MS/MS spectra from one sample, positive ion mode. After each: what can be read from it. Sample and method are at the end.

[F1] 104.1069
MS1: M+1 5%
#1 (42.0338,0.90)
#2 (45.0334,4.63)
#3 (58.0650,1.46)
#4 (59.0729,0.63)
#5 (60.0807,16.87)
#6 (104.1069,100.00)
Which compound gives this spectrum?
C5H14NO, seen as [M]+; assigned to Choline, C[N+](C)(C)CCO. Likely class: Organonitrogen compounds. RT = 3.8 min Energy setting: 50.
Structure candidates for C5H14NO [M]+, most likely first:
  Choline, C[N+](C)(C)CCO (0.95)
  none of these (0.05)

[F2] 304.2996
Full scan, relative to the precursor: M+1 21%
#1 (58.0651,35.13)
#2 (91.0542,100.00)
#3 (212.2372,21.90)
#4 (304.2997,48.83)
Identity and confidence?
Fragment formulas: 91.0542 C7H7+, 58.0651 C3H8N+. [M]+ of C21H38N: Benzododecinium, CCCCCCCCCCCC[N+](C)(C)Cc1ccccc1, or an isomer much like it. Likely class: Benzene and substituted derivatives. RT = 3.8 min Energy setting: 50.
Structure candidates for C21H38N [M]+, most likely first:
  Benzododecinium, CCCCCCCCCCCC[N+](C)(C)Cc1ccccc1 (0.97)
  none of these (0.03)

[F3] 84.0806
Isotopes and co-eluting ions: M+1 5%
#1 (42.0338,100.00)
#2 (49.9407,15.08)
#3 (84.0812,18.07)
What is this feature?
Composition C5H10N+; not identified further. RT = 3.8 min Energy setting: 50.

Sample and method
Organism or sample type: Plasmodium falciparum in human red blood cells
Acquired on: Thermo Orbitrap Exploris 240
Material: red blood cells
Treatment: vehicle (DMSO)
Health: infected
Strain: PfD7-GFP
Time: 8 h
Run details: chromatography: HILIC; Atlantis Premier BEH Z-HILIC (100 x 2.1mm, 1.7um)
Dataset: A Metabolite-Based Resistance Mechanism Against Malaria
